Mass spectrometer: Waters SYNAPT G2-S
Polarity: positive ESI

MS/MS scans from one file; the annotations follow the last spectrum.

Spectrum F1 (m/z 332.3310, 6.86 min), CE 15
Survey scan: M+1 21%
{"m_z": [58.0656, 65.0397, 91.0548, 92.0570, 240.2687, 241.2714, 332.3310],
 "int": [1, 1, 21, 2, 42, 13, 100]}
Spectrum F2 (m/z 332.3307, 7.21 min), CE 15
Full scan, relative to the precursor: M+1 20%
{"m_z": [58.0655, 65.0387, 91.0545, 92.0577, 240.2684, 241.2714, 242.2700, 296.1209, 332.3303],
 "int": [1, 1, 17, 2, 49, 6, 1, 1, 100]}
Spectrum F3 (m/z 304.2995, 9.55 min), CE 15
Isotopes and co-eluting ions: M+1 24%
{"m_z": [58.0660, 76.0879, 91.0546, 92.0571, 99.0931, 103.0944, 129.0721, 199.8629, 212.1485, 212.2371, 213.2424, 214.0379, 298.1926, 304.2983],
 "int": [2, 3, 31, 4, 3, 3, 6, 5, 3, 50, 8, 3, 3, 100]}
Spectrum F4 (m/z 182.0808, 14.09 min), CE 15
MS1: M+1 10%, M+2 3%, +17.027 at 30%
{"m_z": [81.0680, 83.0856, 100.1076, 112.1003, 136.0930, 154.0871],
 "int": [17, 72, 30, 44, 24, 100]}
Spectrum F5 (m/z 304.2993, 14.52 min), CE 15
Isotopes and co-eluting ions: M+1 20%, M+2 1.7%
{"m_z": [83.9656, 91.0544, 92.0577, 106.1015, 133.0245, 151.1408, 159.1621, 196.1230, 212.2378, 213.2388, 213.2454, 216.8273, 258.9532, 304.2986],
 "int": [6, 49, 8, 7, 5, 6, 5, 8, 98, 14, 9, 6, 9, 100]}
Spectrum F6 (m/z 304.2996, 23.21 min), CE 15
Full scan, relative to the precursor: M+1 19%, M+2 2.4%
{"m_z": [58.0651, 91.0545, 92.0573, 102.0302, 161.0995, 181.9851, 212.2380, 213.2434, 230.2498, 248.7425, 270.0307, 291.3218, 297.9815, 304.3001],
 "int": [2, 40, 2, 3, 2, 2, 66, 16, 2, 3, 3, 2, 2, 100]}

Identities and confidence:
F1 (332.3310): Benzyl-dimethyl-tetradecylammonium, CCCCCCCCCCCCCC[N+](C)(C)Cc1ccccc1 or a close isomer (C23H42N, [M]+).
Possible structures for C23H42N [M]+ (probability): Benzyl-dimethyl-tetradecylammonium, CCCCCCCCCCCCCC[N+](C)(C)Cc1ccccc1 (0.97); none of these (0.03)
Peak assignments: m/z 91.0548 C7H7+; m/z 240.2687 C16H34N+ (loss of C7H8); m/z 332.3310 C23H42N+ (precursor)
F2 (332.3307): Benzyl-dimethyl-tetradecylammonium, CCCCCCCCCCCCCC[N+](C)(C)Cc1ccccc1 or a close isomer (C23H42N, [M]+).
Possible structures for C23H42N [M]+ (probability): Benzyl-dimethyl-tetradecylammonium, CCCCCCCCCCCCCC[N+](C)(C)Cc1ccccc1 (0.97); none of these (0.03)
Peak assignments: m/z 91.0545 C7H7+; m/z 240.2684 C16H34N+ (loss of C7H8); m/z 332.3303 C23H42N+ (precursor)
F3 (304.2995): The ion is C21H38N+. Class: Benzene and substituted derivatives.
Peak assignments: m/z 58.0660 C3H8N+; m/z 91.0546 C7H7+; m/z 212.2371 C14H30N+ (loss of C7H8); m/z 304.2983 C21H38N+ (precursor)
F4 (182.0808): The ion is C9H12NO3+.
Peak assignments: m/z 81.0680 C6H9+; m/z 83.0856 C6H11+ (loss of C3HNO3); m/z 154.0871 C8H12NO2+ (loss of CO)
F5 (304.2993): The ion is C21H38N+. Class: Benzene and substituted derivatives.
Peak assignments: m/z 91.0544 C7H7+; m/z 212.2378 C14H30N+ (loss of C7H8); m/z 304.2986 C21H38N+ (precursor)
F6 (304.2996): Benzododecinium, CCCCCCCCCCCC[N+](C)(C)Cc1ccccc1 or a close isomer (C21H38N, [M]+). Class: Benzene and substituted derivatives.
Possible structures for C21H38N [M]+ (probability): Benzododecinium, CCCCCCCCCCCC[N+](C)(C)Cc1ccccc1 (0.46); none of these (0.54)
Peak assignments: m/z 91.0545 C7H7+; m/z 212.2380 C14H30N+ (loss of C7H8); m/z 304.3001 C21H38N+ (precursor)
